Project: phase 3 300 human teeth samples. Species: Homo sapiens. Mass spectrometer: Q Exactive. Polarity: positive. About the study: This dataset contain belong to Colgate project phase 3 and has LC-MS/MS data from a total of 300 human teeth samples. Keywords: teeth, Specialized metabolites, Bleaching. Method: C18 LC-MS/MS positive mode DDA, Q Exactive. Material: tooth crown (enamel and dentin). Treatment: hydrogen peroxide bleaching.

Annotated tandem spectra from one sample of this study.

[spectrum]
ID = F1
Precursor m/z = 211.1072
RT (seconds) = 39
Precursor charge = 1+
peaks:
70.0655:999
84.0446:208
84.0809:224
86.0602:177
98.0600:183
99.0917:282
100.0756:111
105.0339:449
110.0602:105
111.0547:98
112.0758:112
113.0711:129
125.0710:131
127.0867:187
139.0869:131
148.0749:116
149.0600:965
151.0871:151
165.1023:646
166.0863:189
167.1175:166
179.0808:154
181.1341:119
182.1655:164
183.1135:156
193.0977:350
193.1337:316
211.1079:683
Composition C10H15N2O3+; not identified further. Likely class: Carboxylic acids and derivatives.
Peaks: 70.0655 C4H8N+ (C6H7NO3 lost); 84.0446 C4H6NO+ (C6H9NO2 lost); 84.0809 C5H10N+ (C5H5NO3 lost); 86.0602 C4H8NO+ (C6H7NO2 lost); 98.0600 C5H8NO+ (C5H7NO2 lost); 99.0917 C5H11N2+ (C5H4O3 lost); 100.0756 C5H10NO+ (C5H5NO2 lost); 105.0339 C7H5O+ (C3H10N2O2 lost); 110.0602 C6H8NO+ (C4H7NO2 lost); 111.0547 C5H7N2O+ (C5H8O2 lost); 112.0758 C6H10NO+ (C4H5NO2 lost); 113.0711 C5H9N2O+ (C5H6O2 lost); 125.0710 C6H9N2O+ (C4H6O2 lost); 127.0867 C6H11N2O+ (C4H4O2 lost); 139.0869 C7H11N2O+ (C3H4O2 lost); 149.0600 C9H9O2+ (CH6N2O lost); 151.0871 C8H11N2O+ (C2H4O2 lost); 165.1023 C9H13N2O+ (CH2O2 lost); 166.0863 C9H12NO2+ (CH3NO lost); 167.1175 C9H15N2O+ (CO2 lost); 183.1135 C9H15N2O2+ (CO lost); 193.0977 C10H13N2O2+ (H2O lost); 211.1079 precursor

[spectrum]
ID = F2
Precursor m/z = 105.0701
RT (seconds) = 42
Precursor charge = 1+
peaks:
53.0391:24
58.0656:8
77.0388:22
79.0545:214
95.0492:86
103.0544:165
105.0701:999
Composition C8H9+; not identified further.
Peaks: 53.0391 C4H5+ (C4H4 lost); 77.0388 C6H5+ (C2H4 lost); 79.0545 C6H7+ (C2H2 lost); 105.0701 precursor

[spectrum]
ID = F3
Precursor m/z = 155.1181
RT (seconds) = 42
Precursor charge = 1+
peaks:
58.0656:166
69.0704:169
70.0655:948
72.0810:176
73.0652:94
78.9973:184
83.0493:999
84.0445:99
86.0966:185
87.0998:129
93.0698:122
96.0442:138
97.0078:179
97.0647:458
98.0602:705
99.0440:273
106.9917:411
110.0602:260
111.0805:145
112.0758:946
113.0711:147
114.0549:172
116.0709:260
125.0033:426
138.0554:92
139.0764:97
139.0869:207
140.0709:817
Composition C8H15N2O+; not identified further.
Peaks: 58.0656 C3H8N+ (C5H7NO lost); 69.0704 C5H9+ (C3H6N2O lost); 70.0655 C4H8N+ (C4H7NO lost); 72.0810 C4H10N+ (C4H5NO lost); 73.0652 C4H9O+ (C4H6N2 lost); 83.0493 C5H7O+ (C3H8N2 lost); 84.0445 C4H6NO+ (C4H9N lost); 86.0966 C5H12N+ (C3H3NO lost); 93.0698 C7H9+ (CH6N2O lost); 96.0442 C5H6NO+ (C3H9N lost); 97.0647 C6H9O+ (C2H6N2 lost); 98.0602 C5H8NO+ (C3H7N lost); 110.0602 C6H8NO+ (C2H7N lost); 111.0805 C7H11O+ (CH4N2 lost); 112.0758 C6H10NO+ (C2H5N lost); 113.0711 C5H9N2O+ (C3H6 lost); 139.0869 C7H11N2O+ (CH4 lost)

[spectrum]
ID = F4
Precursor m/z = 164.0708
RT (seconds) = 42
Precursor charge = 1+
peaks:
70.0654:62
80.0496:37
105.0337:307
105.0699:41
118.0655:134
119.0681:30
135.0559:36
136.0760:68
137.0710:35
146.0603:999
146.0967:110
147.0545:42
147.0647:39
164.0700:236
Composition C9H10NO2+; not identified further.
Peaks: 105.0337 C7H5O+ (C2H5NO lost); 105.0699 C8H9+ (CHNO2 lost); 118.0655 C8H8N+ (CH2O2 lost); 136.0760 C8H10NO+ (CO lost); 146.0603 C9H8NO+ (H2O lost); 164.0700 precursor

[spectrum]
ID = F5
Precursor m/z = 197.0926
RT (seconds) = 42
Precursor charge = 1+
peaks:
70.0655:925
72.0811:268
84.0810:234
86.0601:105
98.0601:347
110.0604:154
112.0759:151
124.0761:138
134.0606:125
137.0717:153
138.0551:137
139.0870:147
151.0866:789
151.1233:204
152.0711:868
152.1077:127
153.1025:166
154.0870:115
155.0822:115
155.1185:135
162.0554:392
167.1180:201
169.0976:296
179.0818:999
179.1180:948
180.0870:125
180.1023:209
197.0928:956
Composition C9H13N2O3+; not identified further.
Peaks: 70.0655 C4H8N+ (C5H5NO3 lost); 72.0811 C4H10N+ (C5H3NO3 lost); 84.0810 C5H10N+ (C4H3NO3 lost); 86.0601 C4H8NO+ (C5H5NO2 lost); 98.0601 C5H8NO+ (C4H5NO2 lost); 110.0604 C6H8NO+ (C3H5NO2 lost); 112.0759 C6H10NO+ (C3H3NO2 lost); 124.0761 C7H10NO+ (C2H3NO2 lost); 134.0606 C8H8NO+ (CH5NO2 lost); 137.0717 C7H9N2O+ (C2H4O2 lost); 138.0551 C7H8NO2+ (C2H5NO lost); 139.0870 C7H11N2O+ (C2H2O2 lost); 151.0866 C8H11N2O+ (CH2O2 lost); 152.0711 C8H10NO2+ (CH3NO lost); 153.1025 C8H13N2O+ (CO2 lost); 154.0870 C8H12NO2+ (HNCO lost); 155.0822 C7H11N2O2+ (C2H2O lost); 162.0554 C9H8NO2+ (H2O + NH3 lost); 169.0976 C8H13N2O2+ (CO lost); 179.0818 C9H11N2O2+ (H2O lost); 197.0928 precursor

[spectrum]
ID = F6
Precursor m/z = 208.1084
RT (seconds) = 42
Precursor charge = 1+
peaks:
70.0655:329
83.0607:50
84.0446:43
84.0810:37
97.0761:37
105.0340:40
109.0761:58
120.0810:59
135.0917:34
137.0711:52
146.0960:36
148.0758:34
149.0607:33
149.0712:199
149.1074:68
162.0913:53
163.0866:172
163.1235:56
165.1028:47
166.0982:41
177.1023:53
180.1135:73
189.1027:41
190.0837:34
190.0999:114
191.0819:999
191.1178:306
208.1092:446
Composition C10H14N3O2+; not identified further.
Peaks: 70.0655 C4H8N+ (C6H6N2O2 lost); 83.0607 C4H7N2+ (C6H7NO2 lost); 84.0446 C4H6NO+ (C6H8N2O lost); 105.0340 C7H5O+ (C3H9N3O lost); 109.0761 C6H9N2+ (C4H5NO2 lost); 120.0810 C8H10N+ (C2H4N2O2 lost); 137.0711 C7H9N2O+ (C3H5NO lost); 149.0712 C8H9N2O+ (C2H5NO lost); 149.1074 C9H13N2+ (CHNO2 lost); 163.0866 C9H11N2O+ (CH3NO lost); 165.1028 C9H13N2O+ (HNCO lost); 166.0982 C8H12N3O+ (C2H2O lost); 180.1135 C9H14N3O+ (CO lost); 191.0819 C10H11N2O2+ (NH3 lost); 208.1092 precursor

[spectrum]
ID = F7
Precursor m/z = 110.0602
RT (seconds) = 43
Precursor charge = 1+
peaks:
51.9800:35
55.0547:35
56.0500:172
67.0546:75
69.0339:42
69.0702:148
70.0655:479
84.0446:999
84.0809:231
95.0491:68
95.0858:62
Composition C6H8NO+; not identified further.
Peaks: 56.0500 C3H6N+ (C3H2O lost); 67.0546 C5H7+ (HNCO lost); 69.0339 C4H5O+ (C2H3N lost); 84.0446 C4H6NO+ (C2H2 lost)

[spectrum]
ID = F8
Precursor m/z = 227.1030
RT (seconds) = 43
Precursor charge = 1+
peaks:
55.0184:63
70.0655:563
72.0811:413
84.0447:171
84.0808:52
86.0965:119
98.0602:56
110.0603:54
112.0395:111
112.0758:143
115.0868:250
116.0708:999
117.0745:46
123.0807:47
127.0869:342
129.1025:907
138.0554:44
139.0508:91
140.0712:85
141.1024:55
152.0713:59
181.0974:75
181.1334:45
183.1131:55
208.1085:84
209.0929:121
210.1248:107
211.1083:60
C10H15N2O4+; most likely C10H14N2O4 as [M+H]+. No structure assigned. Likely class: Carboxylic acids and derivatives.
Peaks: 55.0184 C3H3O+ (C7H12N2O3 lost); 70.0655 C4H8N+ (C6H7NO4 lost); 72.0811 C4H10N+ (C6H5NO4 lost); 84.0447 C4H6NO+ (C6H9NO3 lost); 84.0808 C5H10N+ (C5H5NO4 lost); 86.0965 C5H12N+ (C5H3NO4 lost); 98.0602 C5H8NO+ (C5H7NO3 lost); 110.0603 C6H8NO+ (C4H7NO3 lost); 112.0395 C5H6NO2+ (C5H9NO2 lost); 112.0758 C6H10NO+ (C4H5NO3 lost); 115.0868 C5H11N2O+ (C5H4O3 lost); 116.0708 C5H10NO2+ (C5H5NO2 lost); 123.0807 C8H11O+ (C2H4N2O3 lost); 127.0869 C6H11N2O+ (C4H4O3 lost); 129.1025 C6H13N2O+ (C4H2O3 lost); 138.0554 C7H8NO2+ (C3H7NO2 lost); 139.0508 C6H7N2O2+ (C4H8O2 lost); 140.0712 C7H10NO2+ (C3H5NO2 lost); 141.1024 C7H13N2O+ (C3H2O3 lost); 152.0713 C8H10NO2+ (C2H5NO2 lost); 181.0974 C9H13N2O2+ (CH2O2 lost); 183.1131 C9H15N2O2+ (CO2 lost); 209.0929 C10H13N2O3+ (H2O lost)

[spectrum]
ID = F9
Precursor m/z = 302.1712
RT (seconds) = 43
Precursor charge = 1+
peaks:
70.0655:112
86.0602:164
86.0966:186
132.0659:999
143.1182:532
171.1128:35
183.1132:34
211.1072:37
C13H24N3O5+; most likely C13H23N3O5 as [M+H]+. No structure assigned. Likely class: Carboxylic acids and derivatives.
Possible structures for C13H23N3O5 [M+H]+ (probability): CC(C)CC(NC(=O)CN)C(=O)N1CC(O)CC1C(=O)O, p=27%; CCC(C)C(NC(=O)CN)C(=O)N1CC(O)CC1C(=O)O (in silico), p=6%; something else, p=67%
Peaks: 70.0655 C4H8N+; 86.0602 C4H8NO+; 86.0966 C5H12N+; 132.0659 C5H10NO3+ (C8H14N2O2 lost); 143.1182 C7H15N2O+ (C6H9NO4 lost)

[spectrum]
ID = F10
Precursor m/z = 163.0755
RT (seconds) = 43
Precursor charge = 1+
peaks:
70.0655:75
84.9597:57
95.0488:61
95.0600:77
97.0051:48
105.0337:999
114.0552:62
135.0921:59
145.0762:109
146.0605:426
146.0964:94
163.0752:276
Composition C10H11O2+; not identified further. May be an in-source fragment.
Peaks: 95.0488 C6H7O+ (C4H4O lost); 105.0337 C7H5O+ (C3H6O lost); 163.0752 precursor

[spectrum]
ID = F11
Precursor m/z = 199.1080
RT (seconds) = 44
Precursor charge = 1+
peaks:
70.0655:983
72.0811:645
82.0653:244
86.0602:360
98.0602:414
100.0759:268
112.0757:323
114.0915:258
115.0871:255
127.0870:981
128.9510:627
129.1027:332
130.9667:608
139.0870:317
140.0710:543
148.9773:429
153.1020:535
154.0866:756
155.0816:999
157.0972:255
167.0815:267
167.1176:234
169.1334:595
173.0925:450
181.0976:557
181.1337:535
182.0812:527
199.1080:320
Composition C9H15N2O3+; not identified further.
Peaks: 70.0655 C4H8N+ (C5H7NO3 lost); 72.0811 C4H10N+ (C5H5NO3 lost); 82.0653 C5H8N+ (C4H7NO3 lost); 86.0602 C4H8NO+ (C5H7NO2 lost); 98.0602 C5H8NO+ (C4H7NO2 lost); 100.0759 C5H10NO+ (C4H5NO2 lost); 112.0757 C6H10NO+ (C3H5NO2 lost); 114.0915 C6H12NO+ (C3H3NO2 lost); 115.0871 C5H11N2O+ (C4H4O2 lost); 127.0870 C6H11N2O+ (C3H4O2 lost); 129.1027 C6H13N2O+ (C3H2O2 lost); 139.0870 C7H11N2O+ (C2H4O2 lost); 140.0710 C7H10NO2+ (C2H5NO lost); 153.1020 C8H13N2O+ (CH2O2 lost); 154.0866 C8H12NO2+ (CH3NO lost); 155.0816 C7H11N2O2+ (C2H4O lost); 157.0972 C7H13N2O2+ (C2H2O lost); 167.0815 C8H11N2O2+ (CH4O lost); 173.0925 C7H13N2O3+ (C2H2 lost); 181.0976 C9H13N2O2+ (H2O lost); 182.0812 C9H12NO3+ (NH3 lost); 199.1080 precursor

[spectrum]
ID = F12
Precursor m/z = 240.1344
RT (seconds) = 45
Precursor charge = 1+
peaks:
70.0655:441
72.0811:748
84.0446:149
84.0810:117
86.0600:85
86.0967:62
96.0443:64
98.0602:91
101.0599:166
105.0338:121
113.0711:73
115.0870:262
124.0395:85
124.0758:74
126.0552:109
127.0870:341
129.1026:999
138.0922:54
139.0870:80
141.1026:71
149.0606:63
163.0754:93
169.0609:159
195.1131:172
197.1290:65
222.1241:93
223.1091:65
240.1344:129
Composition C11H18N3O3+; not identified further.
Peaks: 70.0655 C4H8N+ (C7H10N2O3 lost); 72.0811 C4H10N+ (C7H8N2O3 lost); 84.0446 C4H6NO+ (C7H12N2O2 lost); 84.0810 C5H10N+ (C6H8N2O3 lost); 86.0600 C4H8NO+ (C7H10N2O2 lost); 86.0967 C5H12N+ (C6H6N2O3 lost); 96.0443 C5H6NO+ (C6H12N2O2 lost); 98.0602 C5H8NO+ (C6H10N2O2 lost); 101.0599 C5H9O2+ (C6H9N3O lost); 105.0338 C7H5O+ (C4H13N3O2 lost); 113.0711 C5H9N2O+ (C6H9NO2 lost); 115.0870 C5H11N2O+ (C6H7NO2 lost); 124.0395 C6H6NO2+ (C5H12N2O lost); 124.0758 C7H10NO+ (C4H8N2O2 lost); 126.0552 C6H8NO2+ (C5H10N2O lost); 127.0870 C6H11N2O+ (C5H7NO2 lost); 129.1026 C6H13N2O+ (C5H5NO2 lost); 138.0922 C8H12NO+ (C3H6N2O2 lost); 139.0870 C7H11N2O+ (C4H7NO2 lost); 141.1026 C7H13N2O+ (C4H5NO2 lost); 149.0606 C9H9O2+ (C2H9N3O lost); 163.0754 C10H11O2+ (CH7N3O lost); 169.0609 C7H9N2O3+ (C4H9N lost); 195.1131 C10H15N2O2+ (CH3NO lost); 197.1290 C10H17N2O2+ (HNCO lost); 222.1241 C11H16N3O2+ (H2O lost); 223.1091 C11H15N2O3+ (NH3 lost); 240.1344 precursor
